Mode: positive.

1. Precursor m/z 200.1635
[168.138: 999 <C10H18NO+ (CH4O lost)>; 200.163: 345 <C11H22NO2+ (precursor)>; 83.049: 289 <C5H7O+>; 84.081: 168 <C5H10N+>; 126.127: 151 <C8H16N+ (C3H6O2 lost)>; 86.096: 147 <C5H12N+>; 112.075: 100 <C6H10NO+ (C5H12O lost)>; 126.091: 32; 128.950: 31; 128.106: 29; 98.096: 28; 146.961: 22; 116.106: 21; 158.961: 13; 135.945: 13]
Interpretation: Composition C11H22NO2+; not identified further. (p = 0.99). Retention time: 127 s.

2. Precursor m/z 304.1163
[304.117: 999 <C16H18NO5+ (precursor)>; 260.127: 289 <C15H18NO3+ (CO2 lost)>; 202.086: 169 <C12H12NO2+>; 218.080: 142 <C12H12NO3+ (C4H6O2 lost)>; 166.086: 86 <C9H12NO2+>; 269.102: 73; 242.116: 71 <C15H16NO2+ (CH2O3 lost)>; 220.096: 59 <C12H14NO3+ (C4H4O2 lost)>; 174.091: 58 <C11H12NO+>; 216.137: 51 <C14H18NO+ (C2O4 lost)>; 108.081: 45 <C7H10N+>; 287.110: 43; 107.073: 37 <C7H9N+•>; 251.091: 24; 179.069: 20 <C10H11O3+>; 241.070: 20; 205.085: 20 <C12H13O3+ (C4H5NO2 lost)>; 223.095: 17 <C12H15O4+ (C4H3NO lost)>]
Interpretation: Tentative composition C16H18NO5+. (p = 0.80). Retention time: 129 s.

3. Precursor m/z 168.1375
[168.138: 999 <C10H18NO+ (precursor)>; 126.091: 417 <C7H12NO+ (C3H6 lost)>; 84.959: 210; 83.049: 168 <C5H7O+ (C5H11N lost)>; 84.081: 105 <C5H10N+ (C5H8O lost)>; 86.096: 70 <C5H12N+ (C5H6O lost)>; 102.970: 50; 85.963: 46; 112.075: 41 <C6H10NO+ (C4H8 lost)>; 125.083: 31; 120.980: 29; 98.096: 23 <C6H12N+ (C4H6O lost)>; 150.091: 17; 126.127: 7; 140.070: 7; 126.054: 7; 108.080: 6; 136.038: 6]
Interpretation: Composition C10H18NO+; not identified further. (p = 1.00). Retention time: 131 s.

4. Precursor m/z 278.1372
[278.137: 999 <C15H20NO4+ (precursor)>; 234.148: 166 <C14H20NO2+ (CO2 lost)>; 107.072: 126 <C7H9N+•>; 120.080: 49 <C8H10N+>; 121.088: 22 <C8H11N+•>; 260.127: 18 <C15H18NO3+ (H2O lost)>; 192.101: 9 <C11H14NO2+ (C4H6O2 lost)>; 108.080: 7]
Interpretation: Composition C15H20NO4+; not identified further. (p = 0.99). Retention time: 132 s.

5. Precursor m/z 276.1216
[276.121: 999 <C15H18NO4+ (precursor)>; 191.093: 840 <C11H13NO2+•>; 146.096: 660 <C10H12N+>; 131.072: 440 <C9H9N+•>; 232.132: 70 <C14H18NO2+ (CO2 lost)>; 107.072: 55; 202.085: 46 <C12H12NO2+ (C3H6O2 lost)>; 217.109: 44; 190.085: 32; 172.111: 16; 144.080: 14; 108.080: 12; 258.112: 10; 158.095: 10; 132.080: 10]
Interpretation: Composition C15H18NO4+; not identified further. (p = 0.96). Retention time: 133 s.

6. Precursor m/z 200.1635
[168.138: 999 <C10H18NO+ (CH4O lost)>; 200.164: 331 <C11H22NO2+ (precursor)>; 83.049: 291 <C5H7O+>; 84.081: 164 <C5H10N+>; 86.096: 144 <C5H12N+>; 126.127: 144 <C8H16N+ (C3H6O2 lost)>; 112.075: 98 <C6H10NO+ (C5H12O lost)>; 128.950: 33; 126.091: 31; 128.106: 25; 98.096: 24; 116.107: 21; 146.961: 20; 158.961: 13; 135.945: 13]
Interpretation: Composition C11H22NO2+; not identified further. (p = 0.99). Retention time: 133 s.

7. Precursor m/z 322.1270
[322.127: 999 <C16H20NO6+ (precursor)>; 276.121: 401 <C15H18NO4+ (CH2O2 lost)>; 202.085: 165 <C12H12NO2+>; 260.127: 106 <C15H18NO3+ (CH2O3 lost)>; 108.080: 89 <C7H10N+>; 220.096: 73 <C12H14NO3+>; 176.106: 51 <C11H14NO+>; 107.073: 47 <C7H9N+•>; 278.138: 40 <C15H20NO4+ (CO2 lost)>; 192.101: 32 <C11H14NO2+>; 304.117: 29 <C16H18NO5+ (H2O lost)>; 120.080: 29 <C8H10N+>; 174.091: 17 <C11H12NO+>; 234.147: 16; 304.154: 16; 232.132: 15; 176.164: 15; 242.117: 15]
Interpretation: C16H20NO6+; most likely C16H19NO6 as [M+H]+. No structure assigned. (p = 0.74). Retention time: 134 s.

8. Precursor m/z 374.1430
[339.106: 999 <C16H19O8+ (H2O + NH3 lost)>; 321.095: 751 <C16H17O7+ (2 H2O + NH3 lost)>; 339.069: 635; 357.116: 567 <C16H21O9+ (NH3 lost)>; 293.100: 536 <C15H17O6+ (CH7NO3 lost)>; 311.111: 384 <C15H19O7+ (CH5NO2 lost)>; 275.091: 359 <C15H15O5+ (CH9NO4 lost)>; 357.079: 358; 293.065: 321 <C14H13O7+ (C2H11NO2 lost)>; 321.129: 225; 203.068: 208 <C12H11O3+>; 247.095: 197 <C14H15O4+>; 303.121: 180; 205.085: 177 <C12H13O3+>; 321.060: 156; 311.076: 145 <C14H15O8+ (C2H9NO lost)>; 161.059: 145 <C10H9O2+>; 137.059: 143 <C8H9O2+>]
Interpretation: C16H24NO9+; most likely C16H20O9 as [M+NH4]+. No structure assigned. (p = 0.94). Retention time: 134 s.

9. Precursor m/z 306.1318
[306.132: 999 <C16H20NO5+ (precursor)>; 230.117: 107 <C14H16NO2+ (C2H4O3 lost)>; 262.143: 107 <C15H20NO3+ (CO2 lost)>; 107.073: 82 <C7H9N+•>; 202.085: 51 <C12H12NO2+>; 246.111: 43 <C14H16NO3+ (C2H4O2 lost)>; 176.107: 32 <C11H14NO+>; 220.097: 30; 120.080: 26 <C8H10N+>; 218.153: 25 <C14H20NO+ (C2O4 lost)>; 278.137: 25 <C15H20NO4+ (CO lost)>; 162.091: 23 <C10H12NO+>; 186.126: 21 <C13H16N+>; 146.096: 19 <C10H12N+>; 174.127: 15 <C12H16N+>; 144.080: 15 <C10H10N+>; 121.088: 13 <C8H11N+•>; 218.117: 10 <C13H16NO2+ (C3H4O3 lost)>]
Interpretation: Composition C16H20NO5+; not identified further. (p = 0.99). Retention time: 134 s.

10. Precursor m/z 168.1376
[168.138: 999 <C10H18NO+ (precursor)>; 126.091: 606 <C7H12NO+ (C3H6 lost)>; 84.959: 144; 125.083: 58; 83.049: 51 <C5H7O+ (C5H11N lost)>; 102.970: 43; 84.081: 39 <C5H10N+ (C5H8O lost)>; 85.963: 34; 120.980: 18; 126.054: 14; 86.096: 14; 103.973: 13; 108.080: 12; 98.096: 7]
Interpretation: Composition C10H18NO+; not identified further. (p = 1.00). Retention time: 137 s.

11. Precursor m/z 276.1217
[276.122: 999 <C15H18NO4+ (precursor)>; 191.093: 559 <C11H13NO2+•>; 146.096: 406 <C10H12N+>; 131.072: 279 <C9H9N+•>; 217.109: 102 <C13H15NO2+•>; 202.085: 100 <C12H12NO2+ (C3H6O2 lost)>; 232.132: 41 <C14H18NO2+ (CO2 lost)>; 107.072: 38; 172.111: 27 <C12H14N+>; 190.086: 20; 216.101: 16; 158.096: 13; 144.080: 13; 188.069: 12; 173.119: 10; 258.113: 8; 132.080: 7; 120.080: 6]
Interpretation: Composition C15H18NO4+; not identified further. (p = 0.96). Retention time: 139 s.

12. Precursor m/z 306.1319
[306.132: 999 <C16H20NO5+ (precursor)>; 230.117: 132 <C14H16NO2+ (C2H4O3 lost)>; 262.143: 129 <C15H20NO3+ (CO2 lost)>; 202.085: 88 <C12H12NO2+>; 246.111: 85 <C14H16NO3+ (C2H4O2 lost)>; 107.072: 78 <C7H9N+•>; 176.107: 58 <C11H14NO+>; 220.096: 40 <C12H14NO3+ (C4H6O2 lost)>; 162.091: 35 <C10H12NO+>; 218.153: 33 <C14H20NO+ (C2O4 lost)>; 146.096: 28 <C10H12N+>; 186.126: 25 <C13H16N+>; 123.067: 23 <C7H9NO+•>; 120.080: 21 <C8H10N+>; 218.117: 19 <C13H16NO2+ (C3H4O3 lost)>; 122.059: 19 <C7H8NO+>; 288.124: 18; 278.137: 14 <C15H20NO4+ (CO lost)>]
Interpretation: Composition C16H20NO5+; not identified further. (p = 0.99). Retention time: 140 s.

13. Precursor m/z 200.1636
[168.138: 999 <C10H18NO+ (CH4O lost)>; 200.164: 392 <C11H22NO2+ (precursor)>; 83.049: 293 <C5H7O+>; 84.081: 158 <C5H10N+>; 126.127: 139 <C8H16N+ (C3H6O2 lost)>; 128.950: 132; 86.096: 132 <C5H12N+>; 112.075: 103 <C6H10NO+ (C5H12O lost)>; 146.961: 101; 88.968: 55; 158.960: 53; 135.945: 39; 153.955: 36; 128.106: 29; 126.091: 27; 98.096: 27; 140.070: 26; 107.950: 23]
Interpretation: Composition C11H22NO2+; not identified further. (p = 0.99). Retention time: 140 s.

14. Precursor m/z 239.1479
[89.059: 999 <C4H9O2+>; 133.085: 456 <C6H13O3+>; 239.147: 101 <C10H23O6+ (precursor)>; 177.111: 44 <C8H17O4+ (C2H6O2 lost)>; 151.096: 41 <C6H15O4+ (C4H8O2 lost)>; 107.070: 29; 195.122: 24; 87.044: 15; 98.096: 10]
Interpretation: Composition C10H23O6+; not identified further. May be an in-source fragment. (p = 1.00). Retention time: 141 s.

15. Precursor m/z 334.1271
[334.127: 999 <C17H20NO6+ (precursor)>; 290.137: 726 <C16H20NO4+ (CO2 lost)>; 230.117: 199 <C14H16NO2+>; 120.080: 138 <C8H10N+>; 190.085: 121 <C11H12NO2+>; 121.088: 93 <C8H11N+•>; 299.110: 83; 299.073: 80; 107.072: 72; 316.118: 70; 204.101: 63 <C12H14NO2+>; 231.125: 60; 108.080: 60 <C7H10N+>; 258.111: 59 <C15H16NO3+ (C2H4O3 lost)>; 281.100: 55; 153.078: 55; 244.132: 51 <C15H18NO2+ (C2H2O4 lost)>; 271.079: 50]
Interpretation: Tentative composition C17H20NO6+. (p = 0.84). Retention time: 143 s.

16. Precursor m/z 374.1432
[339.107: 999 <C16H19O8+ (H2O + NH3 lost)>; 293.100: 562 <C15H17O6+ (CH7NO3 lost)>; 321.096: 431 <C16H17O7+ (2 H2O + NH3 lost)>; 339.069: 418; 311.111: 412 <C15H19O7+ (CH5NO2 lost)>; 357.118: 396 <C16H21O9+ (NH3 lost)>; 321.132: 360; 279.085: 316 <C14H15O6+ (C2H9NO3 lost)>; 357.079: 313; 275.090: 301 <C15H15O5+ (CH9NO4 lost)>; 247.096: 295 <C14H15O4+>; 303.084: 266 <C16H15O6+ (H9NO3 lost)>; 311.075: 260 <C14H15O8+ (C2H9NO lost)>; 167.070: 153 <C9H11O3+>; 275.126: 153; 277.105: 148 <C15H17O5+ (CH7NO4 lost)>; 265.107: 147 <C14H17O5+>; 265.069: 134 <C13H13O6+>]
Interpretation: C16H24NO9+; most likely C16H20O9 as [M+NH4]+. No structure assigned. (p = 0.96). Retention time: 143 s.

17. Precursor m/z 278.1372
[278.137: 999 <C15H20NO4+ (precursor)>; 234.148: 525 <C14H20NO2+ (CO2 lost)>; 107.072: 210 <C7H9N+•>; 120.080: 40 <C8H10N+>; 192.101: 27 <C11H14NO2+ (C4H6O2 lost)>; 121.088: 17; 108.080: 16; 260.126: 7]
Interpretation: Composition C15H20NO4+; not identified further. (p = 0.99). Retention time: 144 s.

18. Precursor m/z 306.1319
[306.132: 999 <C16H20NO5+ (precursor)>; 202.085: 154 <C12H12NO2+>; 262.143: 144 <C15H20NO3+ (CO2 lost)>; 220.096: 97 <C12H14NO3+ (C4H6O2 lost)>; 107.073: 93 <C7H9N+•>; 176.106: 88 <C11H14NO+>; 230.117: 78 <C14H16NO2+ (C2H4O3 lost)>; 162.091: 65 <C10H12NO+>; 246.112: 44 <C14H16NO3+ (C2H4O2 lost)>; 146.095: 36 <C10H12N+>; 218.153: 21 <C14H20NO+ (C2O4 lost)>; 144.080: 17 <C10H10N+>; 288.122: 15 <C16H18NO4+ (H2O lost)>; 174.090: 15 <C11H12NO+>; 120.080: 14 <C8H10N+>; 186.127: 13 <C13H16N+>; 123.067: 13; 244.132: 11 <C15H18NO2+ (CH2O3 lost)>]
Interpretation: Composition C16H20NO5+; not identified further. (p = 0.99). Retention time: 146 s.

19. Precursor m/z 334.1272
[290.137: 999 <C16H20NO4+ (CO2 lost)>; 334.128: 611 <C17H20NO6+ (precursor)>; 230.117: 298 <C14H16NO2+>; 120.080: 218 <C8H10N+>; 190.086: 208 <C11H12NO2+>; 121.088: 163 <C8H11N+•>; 204.101: 134 <C12H14NO2+>; 231.125: 97; 153.078: 97; 258.110: 88; 107.072: 69; 281.100: 56 <C14H17O6+ (C3H3N lost)>; 146.096: 52 <C10H12N+>; 244.132: 41 <C15H18NO2+ (C2H2O4 lost)>; 299.075: 38; 246.148: 37; 316.121: 37; 271.079: 36]
Interpretation: Tentative composition C17H20NO6+. (p = 0.84). Retention time: 149 s.

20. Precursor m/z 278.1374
[278.137: 999 <C15H20NO4+ (precursor)>; 234.148: 622 <C14H20NO2+ (CO2 lost)>; 107.072: 213 <C7H9N+•>; 120.080: 31 <C8H10N+>; 192.101: 28 <C11H14NO2+ (C4H6O2 lost)>; 108.080: 17; 121.088: 14]
Interpretation: Composition C15H20NO4+; not identified further. (p = 0.99). Retention time: 150 s.

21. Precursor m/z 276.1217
[276.122: 999 <C15H18NO4+ (precursor)>; 217.109: 202 <C13H15NO2+•>; 202.085: 192 <C12H12NO2+ (C3H6O2 lost)>; 191.093: 89 <C11H13NO2+•>; 146.096: 71 <C10H12N+>; 107.072: 54 <C7H9N+•>; 131.072: 52 <C9H9N+•>; 232.132: 49 <C14H18NO2+ (CO2 lost)>; 172.111: 45 <C12H14N+>; 216.101: 28 <C13H14NO2+ (C2H4O2 lost)>; 158.096: 26 <C11H12N+>; 188.070: 20 <C11H10NO2+ (C4H8O2 lost)>; 144.080: 12 <C10H10N+>; 258.111: 11 <C15H16NO3+ (H2O lost)>; 132.080: 8; 125.047: 8; 188.142: 8; 120.080: 7]
Interpretation: Composition C15H18NO4+; not identified further. (p = 0.96). Retention time: 151 s.

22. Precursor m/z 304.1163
[304.117: 999 <C16H18NO5+ (precursor)>; 218.081: 353 <C12H12NO3+ (C4H6O2 lost)>; 174.091: 110 <C11H12NO+>; 269.101: 69; 202.085: 57 <C12H12NO2+>; 122.059: 54 <C7H8NO+>; 223.095: 40 <C12H15O4+ (C4H3NO lost)>; 287.110: 40; 251.091: 28 <C13H15O5+ (C3H3N lost)>; 209.080: 23 <C11H13O4+ (C5H5NO lost)>; 202.122: 16 <C13H16NO+>; 200.069: 15 <C12H10NO2+>; 195.065: 13; 205.086: 11; 163.075: 11; 269.068: 11; 286.104: 11; 181.085: 10]
Interpretation: Tentative composition C16H18NO5+. (p = 0.55). Retention time: 152 s.

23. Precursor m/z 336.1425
[336.143: 999 <C17H22NO6+ (precursor)>; 304.116: 492 <C16H18NO5+ (CH4O lost)>; 292.153: 332 <C16H22NO4+ (CO2 lost)>; 107.072: 114 <C7H9N+•>; 232.132: 93 <C14H18NO2+>; 120.080: 82 <C8H10N+>; 117.069: 73 <C9H9+>; 260.126: 71 <C15H18NO3+ (C2H4O3 lost)>; 206.118: 50; 192.101: 49 <C11H14NO2+>; 318.134: 46; 274.142: 42 <C16H20NO3+ (CH2O3 lost)>; 248.163: 39 <C15H22NO2+ (C2O4 lost)>; 276.122: 23 <C15H18NO4+ (C2H4O2 lost)>; 318.098: 12; 121.088: 12; 204.101: 11; 290.139: 10]
Interpretation: Composition C17H22NO6+; not identified further. (p = 0.98). Retention time: 155 s.

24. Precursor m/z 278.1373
[278.137: 999 <C15H20NO4+ (precursor)>; 234.148: 647 <C14H20NO2+ (CO2 lost)>; 107.072: 220 <C7H9N+•>; 120.080: 34 <C8H10N+>; 192.101: 29 <C11H14NO2+ (C4H6O2 lost)>; 121.088: 16; 108.080: 16]
Interpretation: Composition C15H20NO4+; not identified further. (p = 0.99). Retention time: 156 s.

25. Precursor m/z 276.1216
[276.122: 999 <C15H18NO4+ (precursor)>; 191.093: 138 <C11H13NO2+•>; 217.109: 119 <C13H15NO2+•>; 146.096: 114 <C10H12N+>; 202.085: 112 <C12H12NO2+ (C3H6O2 lost)>; 131.072: 71 <C9H9N+•>; 232.132: 64 <C14H18NO2+ (CO2 lost)>; 107.072: 41 <C7H9N+•>; 216.101: 26 <C13H14NO2+ (C2H4O2 lost)>; 172.112: 25 <C12H14N+>; 230.116: 20 <C14H16NO2+ (CH2O2 lost)>; 258.112: 19 <C15H16NO3+ (H2O lost)>; 241.106: 12; 188.069: 12 <C11H10NO2+ (C4H8O2 lost)>; 158.096: 12 <C11H12N+>; 195.065: 9 <C10H11O4+ (C5H7N lost)>; 241.070: 8; 213.076: 8]
Interpretation: Composition C15H18NO4+; not identified further. (p = 0.96). Retention time: 157 s.

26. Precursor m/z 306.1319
[306.132: 999 <C16H20NO5+ (precursor)>; 202.085: 180 <C12H12NO2+>; 107.072: 115 <C7H9N+•>; 220.096: 96 <C12H14NO3+ (C4H6O2 lost)>; 262.143: 94 <C15H20NO3+ (CO2 lost)>; 176.106: 71 <C11H14NO+>; 162.091: 65 <C10H12NO+>; 246.111: 48 <C14H16NO3+ (C2H4O2 lost)>; 146.096: 37 <C10H12N+>; 230.117: 33 <C14H16NO2+ (C2H4O3 lost)>; 174.090: 17 <C11H12NO+>; 120.080: 10 <C8H10N+>; 202.122: 9 <C13H16NO+>; 288.126: 7; 260.128: 7]
Interpretation: Composition C16H20NO5+; not identified further. (p = 0.99). Retention time: 158 s.

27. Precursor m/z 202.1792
[202.179: 999 <C11H24NO2+ (precursor)>; 130.122: 409 <C7H16NO+ (C4H8O lost)>; 83.049: 212 <C5H7O+>; 115.075: 55 <C6H11O2+ (C5H13N lost)>; 170.153: 46 <C10H20NO+ (CH4O lost)>; 142.086: 42; 128.070: 38; 160.097: 19; 139.111: 18 <C9H15O+ (C2H9NO lost)>; 184.132: 16; 174.069: 9; 185.093: 9; 111.044: 9; 130.086: 8; 156.938: 7]
Interpretation: Composition C11H24NO2+; not identified further. (p = 0.99). Retention time: 159 s.

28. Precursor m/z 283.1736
[89.059: 999 <C4H9O2+ (piece *CCOCCO)>; 133.085: 457 <C6H13O3+ (piece *CCOCCOCCO)>; 177.111: 59 <C8H17O4+ (piece *CCOCCOCCOCCO)>; 177.090: 45; 247.095: 45; 239.148: 22 <C10H23O6+ (C2H4O lost)>; 159.080: 21; 163.075: 20; 87.044: 19 <C4H7O2+>; 149.095: 19; 205.048: 18; 251.141: 18; 219.100: 18; 173.095: 16; 107.070: 16; 265.069: 16; 265.160: 15; 179.068: 15]
Interpretation: Level 2: Hexaethylene glycol | C12H26O7 | [M+H]+ | OCCOCCOCCOCCOCCOCCO. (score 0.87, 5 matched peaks). Retention time: 159 s.

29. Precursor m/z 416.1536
[381.117: 999 <C18H21O9+ (H2O + NH3 lost)>; 363.105: 619 <C18H19O8+ (2 H2O + NH3 lost)>; 335.111: 576 <C17H19O7+ (CH7NO3 lost)>; 399.128: 359 <C18H23O10+ (NH3 lost)>; 353.123: 352 <C17H21O8+ (CH5NO2 lost)>; 363.144: 295; 317.101: 291 <C17H17O6+ (CH9NO4 lost)>; 381.078: 288; 179.070: 277 <C10H11O3+>; 321.096: 238 <C16H17O7+ (C2H9NO3 lost)>; 353.084: 233; 275.089: 231; 203.069: 231 <C12H11O3+>; 321.060: 228 <C15H13O8+ (C3H13NO2 lost)>; 345.131: 211; 307.115: 206 <C16H19O6+>; 335.073: 196; 319.179: 149]
Interpretation: C18H26NO10+; most likely C18H22O10 as [M+NH4]+. No structure assigned. (p = 0.91). Retention time: 159 s.

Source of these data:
Source given for the study: environmental samples
Acquired on: Q Exactive
Sample: extract: solid phase extraction (PPL), methanol; method: C18 reverse phase, positive mode, Q Exactive; material: soil dissolved organic matter; setting: Amazon rain-forest soil
Data set: Soil DOM
Repository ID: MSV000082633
